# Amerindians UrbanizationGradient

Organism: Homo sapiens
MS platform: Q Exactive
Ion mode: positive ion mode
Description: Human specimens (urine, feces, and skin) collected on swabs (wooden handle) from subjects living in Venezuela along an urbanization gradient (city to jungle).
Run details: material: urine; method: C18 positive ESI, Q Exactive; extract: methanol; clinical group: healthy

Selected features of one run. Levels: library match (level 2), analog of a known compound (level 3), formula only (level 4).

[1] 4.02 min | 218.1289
56.050 999 C3H6N+
58.066 54 C3H8N+
70.065 39 C4H8N+
97.076 177 C5H9N2+
99.092 60
125.071 58
159.092 64 C10H11N2+ loss of C2H5NO
187.087 55
218.129 138 C12H16N3O+ (precursor)
Call: C12H15N3O, seen as [M+H]+. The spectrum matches Noramidopyrine, CNc1c(C)n(C)n(-c2ccccc2)c1=O (MSI level 2).

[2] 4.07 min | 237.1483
56.965 46
67.055 37
69.070 31
81.070 80 C6H9+
91.054 71 C7H7+
93.070 75 C7H9+
95.086 120 C7H11+
107.086 61 C8H11+
109.101 66 C8H13+
121.065 40
121.101 57 C9H13+
123.117 36
131.086 51 C10H11+
135.081 700 C9H11O+
135.116 38
145.101 31
150.008 235
159.117 53 C12H15+ loss of C2H6O3
168.018 102
173.024 89
173.133 41 C13H17+ loss of CH2O2 + H2O
177.128 179 C12H17O+ loss of C2H4O2
181.086 999 C10H13O3+ loss of C4H8
182.090 40
191.143 67 C13H19O+ loss of CH2O2
195.138 40
219.138 99 C14H19O2+ loss of H2O
237.149 220 C14H21O3+ (precursor)
Call: Composition C14H21O3+; not identified further.

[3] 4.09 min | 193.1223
58.066 152
69.070 95 C5H9+
79.055 94 C6H7+
81.070 118 C6H9+
91.054 512 C7H7+
93.070 161 C7H9+
95.049 96 C6H7O+ loss of C6H10O
95.086 99 C7H11+ loss of C5H6O2
105.034 372 C7H5O+ loss of C5H12O
105.070 361 C8H9+ loss of C4H8O2
107.049 111 C7H7O+ loss of C5H10O
107.960 192
119.049 606 C8H7O+ loss of C4H10O
119.086 212 C9H11+ loss of C3H6O2
128.020 118
128.107 277
131.086 145 C10H11+ loss of C2H6O2
133.065 525 C9H9O+ loss of C3H8O
133.101 999 C10H13+ loss of C2H4O2
135.044 380 C8H7O2+ loss of C4H10
135.080 100 C9H11O+ loss of C3H6O
146.060 854
147.064 217
147.081 133 C10H11O+ loss of C2H6O
147.117 446 C11H15+ loss of CH2O2
151.076 99 C9H11O2+ loss of C3H6
175.112 290 C12H15O+ loss of H2O
193.123 329 C12H17O2+ (precursor)
Call: Composition C12H17O2+; not identified further.
Ranked candidates: Jasmonic acid, CCC=CCC1C(=O)CCC1CC(=O)O as [M+H-H2O]+, p=13%; CC1(C)C2CC=C(C=CC(=O)O)C1C2 as [M+H]+, p=5%; C=C(C)C1C=CC2(C)OC(=O)CC2C1 as [M+H]+, p=3%; not listed, p=79%

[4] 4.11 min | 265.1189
83.061 37 C4H7N2+
84.045 194 C4H6NO+
91.054 168 C7H7+ benzyl/tropylium
101.071 30 C4H9N2O+
102.055 30 C4H8NO2+
129.066 104 C5H9N2O2+
130.050 999 C5H8NO3+ (piece *C(CCC(N)=O)C(=O)O)
131.053 23
136.076 143 C8H10NO+ (piece *NC(=O)Cc1ccccc1)
147.077 109 C5H11N2O3+ (piece *NC(CCC(N)=O)C(=O)O)
148.061 20
151.076 60
Call: Level 2: Phenylacetylglutamine | C13H16N2O4 | [M+H]+ | NC(=O)CCC(NC(=O)Cc1ccccc1)C(=O)O No standard was run, so an isomer is possible.

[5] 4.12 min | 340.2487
58.066 124 C3H8N+
59.074 170
60.081 128 C3H10N+
67.055 47 C5H7+
81.070 104 C6H9+
85.029 999 C4H5O2+
93.070 21
95.086 95 C7H11+
109.101 23
119.086 24
135.117 47 C10H15+
137.133 65 C10H17+
144.102 43 C7H14NO2+
151.148 35
161.133 78 C12H17+
179.143 53 C12H19O+
281.175 106 C16H25O4+ loss of C3H9N
340.249 557 C19H34NO4+ (precursor)
Call: CAR 12:2, C19H33NO4, [M+H]+; acylcarnitine by its class-specific fragments.

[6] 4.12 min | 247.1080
56.050 60 C3H6N+
83.061 35 C4H7N2+
84.045 398 C4H6NO+
91.054 999 C7H7+ benzyl/tropylium
92.058 29
101.071 22 C4H9N2O+
102.055 29
124.087 80
129.066 764 C5H9N2O2+ (piece *NC1CCC(=O)NC1=O)
130.050 48
136.076 253 C8H10NO+ (piece *NC(=O)Cc1ccccc1)
218.130 32
247.108 25 C13H15N2O3+ (precursor)
Call: [M+H]+, C13H14N2O3, C1CC(=O)NC(=O)C1NC(=O)Cc1ccccc1, Antineoplaston A10 [level 2]

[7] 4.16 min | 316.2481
60.081 122 C3H10N+
81.070 30 C6H9+
85.029 999 C4H5O2+
95.086 27 C7H11+
144.102 23 C7H14NO2+
155.143 43 C10H19O+
181.086 23
257.175 100 C14H25O4+ loss of C3H9N
316.248 419 C17H34NO4+ (precursor)
Call: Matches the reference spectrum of CAR 10:0: C17H33NO4, ion [M+H]+.

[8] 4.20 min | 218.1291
56.050 999 C3H6N+
58.066 45 C3H8N+
70.065 32 C4H8N+
97.076 184 C5H9N2+
99.092 61
125.071 61
146.060 24
159.092 64 C10H11N2+ loss of C2H5NO
172.953 34
187.087 67
218.129 145 C12H16N3O+ (precursor)
Call: Level 2: Noramidopyrine | C12H15N3O | [M+H]+ | CNc1c(C)n(C)n(-c2ccccc2)c1=O

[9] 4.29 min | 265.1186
83.061 40 C4H7N2+
84.045 198 C4H6NO+
91.054 172 C7H7+ benzyl/tropylium
101.071 30 C4H9N2O+
102.055 29 C4H8NO2+
129.066 122 C5H9N2O2+
130.050 999 C5H8NO3+ (piece *C(CCC(N)=O)C(=O)O)
131.053 24
136.076 142 C8H10NO+ (piece *NC(=O)Cc1ccccc1)
147.077 111 C5H11N2O3+ (piece *NC(CCC(N)=O)C(=O)O)
148.061 25
151.076 59
224.125 67
233.130 76
Call: [M+H]+ of Phenylacetylglutamine (C13H16N2O4); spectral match. NC(=O)CCC(NC(=O)Cc1ccccc1)C(=O)O A positional isomer or stereoisomer could give the same spectrum.

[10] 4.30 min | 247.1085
56.050 64 C3H6N+
83.061 34 C4H7N2+
84.045 416 C4H6NO+
91.054 999 C7H7+ benzyl/tropylium
92.058 22
101.071 20 C4H9N2O+
102.055 26
124.087 103
129.066 750 C5H9N2O2+ (piece *NC1CCC(=O)NC1=O)
130.050 50
136.076 273 C8H10NO+ (piece *NC(=O)Cc1ccccc1)
187.148 21
218.129 24
247.108 21 C13H15N2O3+ (precursor)
Call: Antineoplaston A10, C13H14N2O3, [M+H]+, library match (level 2). SMILES O=C1CCC(NC(=O)Cc2ccccc2)C(=O)N1

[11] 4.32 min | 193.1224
58.066 142
69.070 102 C5H9+
79.055 86 C6H7+
81.070 108 C6H9+
91.054 507 C7H7+
93.070 137 C7H9+
95.086 123 C7H11+ loss of C5H6O2
105.034 349 C7H5O+ loss of C5H12O
105.070 412 C8H9+ loss of C4H8O2
107.086 95 C8H11+ loss of C4H6O2
107.960 135
109.065 88 C7H9O+ loss of C5H8O
119.049 496 C8H7O+ loss of C4H10O
119.086 235 C9H11+ loss of C3H6O2
128.019 113
128.107 301
131.086 132 C10H11+ loss of C2H6O2
133.065 398 C9H9O+ loss of C3H8O
133.101 999 C10H13+ loss of C2H4O2
135.044 429 C8H7O2+ loss of C4H10
146.060 736
147.064 205
147.117 575 C11H15+ loss of CH2O2
151.076 94 C9H11O2+ loss of C3H6
157.102 87 C12H13+ loss of 2 H2O
165.128 85 C11H17O+ loss of CO
175.112 264 C12H15O+ loss of H2O
193.123 407 C12H17O2+ (precursor)
Call: Composition C12H17O2+; not identified further.
Ranked candidates: Jasmonic acid, CCC=CCC1C(=O)CCC1CC(=O)O as [M+H-H2O]+, p=27%; CC1(C)C2CC=C(C=CC(=O)O)C1C2 as [M+H]+, p=8%; not listed, p=65%

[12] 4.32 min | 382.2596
55.055 25 C4H7+
59.050 18 C3H7O+
60.081 223 C3H10N+
67.055 104 C5H7+
69.070 75 C5H9+
79.054 23 C6H7+
81.070 231 C6H9+
83.086 44 C6H11+
85.029 224 C4H5O2+
87.044 134 C4H7O2+
91.054 23 C7H7+
93.070 31 C7H9+
95.086 403 C7H11+
97.065 20 C6H9O+
105.070 34 C8H9+
107.086 23 C8H11+
109.101 85 C8H13+
119.086 52 C9H11+
121.101 21 C9H13+
133.101 25 C10H13+
135.117 27 C10H15+
137.133 46 C10H17+
144.102 93 C7H14NO2+
151.149 29 C11H19+
161.133 69 C12H17+
162.113 73 C7H16NO3+
179.143 125 C12H19O+
382.259 999 C21H36NO5+ (precursor)
Call: [M+H]+ of CAR 14:3;O, C21H35NO5 (rule-based lipid annotation). Only the carbons, unsaturation and extra oxygens of the chain are known.

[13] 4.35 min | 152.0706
67.055 96 C5H7+ loss of C3H3NO2
79.055 108 C6H7+ loss of C2H3NO2
81.070 102 C6H9+ loss of C2HNO2
87.004 121
88.004 138
88.023 250
93.070 196 C7H9+ loss of CHNO2
95.013 226 C5H3O2+ loss of C3H7N
95.049 66 C6H7O+ loss of C2H3NO
95.086 111
97.010 110
97.029 109 C5H5O2+ loss of C3H5N
105.034 61 C7H5O+ loss of CH5NO
105.070 115
107.049 183 C7H7O+ loss of CH3NO
107.085 119
109.065 107 C7H9O+ loss of HNCO
109.101 82
110.060 999 C6H8NO+ loss of C2H2O
111.969 77
123.081 184
124.040 75 C6H6NO2+ loss of C2H4
125.071 85
133.065 59
134.060 278 C8H8NO+ loss of H2O
135.044 58 C8H7O2+ loss of NH3
135.080 65
152.071 820 C8H10NO2+ (precursor)
Call: Composition C8H10NO2+; not identified further.
Ranked candidates for C8H9NO2 [M+H]+: Acetaminophen, CC(=O)Nc1ccc(O)cc1, p=10%; not listed, p=90%

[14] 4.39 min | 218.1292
56.050 999 C3H6N+
58.066 40 C3H8N+
70.066 41 C4H8N+
91.054 22
97.076 193 C5H9N2+
99.092 53
125.071 51
159.092 61 C10H11N2+ loss of C2H5NO
172.954 25
187.087 62
218.129 115 C12H16N3O+ (precursor)
Call: [M+H]+ of Noramidopyrine (C12H15N3O); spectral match. CNc1c(C)n(C)n(-c2ccccc2)c1=O

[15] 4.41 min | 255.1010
69.070 23
81.070 23
83.086 21
95.049 30
95.086 30
105.034 611 C7H5O+
106.037 21
121.101 21
131.049 24 C9H7O+
177.055 121 C10H9O3+ loss of C6H6
187.024 28
194.073 46
195.102 20
209.096 999 C15H13O+ loss of CH2O2
210.100 60
219.139 27
237.149 44
255.101 137 C16H15O3+ (precursor)
Call: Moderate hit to Ketoprofen, CC(C(=O)O)c1cccc(C(=O)c2ccccc2)c1; C16H14O3 as [M+H]+. The formula is firmer than the structure.

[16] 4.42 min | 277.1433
81.070 58 C6H9+
83.049 57 C5H7O+
93.070 143 C7H9+
95.086 63 C7H11+
139.076 115 C8H11O2+
151.075 131 C9H11O2+
165.091 349 C10H13O2+
175.076 69 C11H11O2+
175.112 81 C12H15O+
177.091 57 C11H13O2+
185.133 64 C14H17+ loss of C2H4O4
189.091 293 C12H13O2+ loss of C4H8O2
189.128 132 C13H17O+ loss of C3H4O3
199.112 57 C14H15O+ loss of C2H6O3
203.107 179 C13H15O2+ loss of C3H6O2
203.144 111 C14H19O+ loss of C2H2O3
213.128 160 C15H17O+ loss of CH2O2 + H2O
215.107 208 C14H15O2+ loss of C2H6O2
216.115 76
217.123 210 C14H17O2+ loss of C2H4O2
223.112 56 C16H15O+ loss of 3 H2O
226.099 83
231.138 999 C15H19O2+ loss of CH2O2
232.142 94
241.123 367 C16H17O2+ loss of 2 H2O
244.110 56
259.133 783 C16H19O3+ loss of H2O
277.143 326 C16H21O4+ (precursor)
Call: Composition C16H21O4+; not identified further.

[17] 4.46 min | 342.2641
60.081 121 C3H10N+
81.070 24
85.029 999 C4H5O2+
86.032 21
99.044 80 C5H7O2+
144.102 28
163.148 49 C12H19+
181.159 43 C12H21O+
283.190 86 C16H27O4+ loss of C3H9N
342.264 395 C19H36NO4+ (precursor)
Call: [M+H]+ of CAR 12:1, C19H35NO4 (rule-based lipid annotation). The chain is known only by its carbons and double bonds.

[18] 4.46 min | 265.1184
83.061 40 C4H7N2+
84.045 198 C4H6NO+
91.054 171 C7H7+ benzyl/tropylium
101.071 31 C4H9N2O+
102.055 28 C4H8NO2+
129.066 120 C5H9N2O2+
130.050 999 C5H8NO3+ (piece *C(CCC(N)=O)C(=O)O)
131.053 24
136.076 145 C8H10NO+ (piece *NC(=O)Cc1ccccc1)
147.077 105 C5H11N2O3+ (piece *NC(CCC(N)=O)C(=O)O)
148.060 25
151.076 61
Call: Neutral formula C13H16N2O4 ([M+H]+); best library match Phenylacetylglutamine, SMILES NC(=O)CCC(NC(=O)Cc1ccccc1)C(=O)O.

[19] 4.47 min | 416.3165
76.040 999 C2H6NO2+
81.070 122 C6H9+
85.065 215 C5H9O+
93.070 64 C7H9+
95.086 128 C7H11+
105.070 62 C8H9+
107.086 122 C8H11+
109.101 104 C8H13+
121.101 107 C9H13+
133.101 86 C10H13+
135.117 146 C10H15+
147.117 85 C11H15+
149.133 78 C11H17+
159.117 77 C12H15+
161.133 107 C12H17+
163.149 67 C12H19+
173.133 51 C13H17+
175.148 71 C13H19+
187.148 88 C14H19+
213.164 130 C16H21+
215.180 87 C16H23+
227.180 65 C17H23+
229.196 77 C17H25+
241.195 52 C18H25+
253.133 160
323.273 325 C24H35+ loss of C2H7NO3
341.285 199 C24H37O+ loss of C2H5NO2
416.316 281 C26H42NO3+ (precursor)
Call: Composition C26H42NO3+; not identified further.

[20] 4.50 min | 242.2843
57.070 434 C4H9+
69.070 65 C5H9+
71.086 323 C5H11+
81.070 35
83.086 15
84.045 45
85.101 179 C6H13+
86.096 58 C5H12N+
93.070 19
95.049 15
95.086 69
97.065 18
105.070 15
109.102 14
113.060 14
114.091 34
114.128 21 C7H16N+
119.085 34
123.081 21
129.066 39
130.050 164
133.101 19
147.078 16
161.096 52
179.107 53
189.091 44
207.102 48
242.284 999 C16H36N+ (precursor)
Call: Composition C16H36N+; not identified further.

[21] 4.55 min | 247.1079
56.050 62 C3H6N+
83.061 31 C4H7N2+
84.045 434 C4H6NO+
91.054 999 C7H7+ benzyl/tropylium
92.058 27
101.071 25 C4H9N2O+
102.055 31
124.087 138
129.066 772 C5H9N2O2+ (piece *NC1CCC(=O)NC1=O)
130.050 42
136.076 265 C8H10NO+ (piece *NC(=O)Cc1ccccc1)
218.129 30
247.111 24
Call: Antineoplaston A10, C13H14N2O3, [M+H]+, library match (level 2). SMILES O=C1CCC(NC(=O)Cc2ccccc2)C(=O)N1

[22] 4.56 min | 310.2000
57.070 48 C4H9+
59.050 39
60.081 49 C3H10N+
79.054 49 C6H7+
81.070 52 C6H9+
85.029 999 C4H5O2+
93.070 69 C7H9+
95.086 50 C7H11+
105.070 55 C8H9+
107.086 48 C8H11+
119.086 21
121.101 101 C9H13+
131.086 45 C10H11+
144.102 38
149.096 59 C10H13O+
157.050 47 C7H9O4+
209.117 411 C12H17O3+
237.112 190 C13H17O4+ loss of C4H11N
251.127 82 C14H19O4+ loss of C3H9N
255.122 39
310.201 349 C17H28NO4+ (precursor)
Call: Lipid: CAR 10:3 (C17H27NO4, [M+H]+). Double-bond position and branching are not determined.
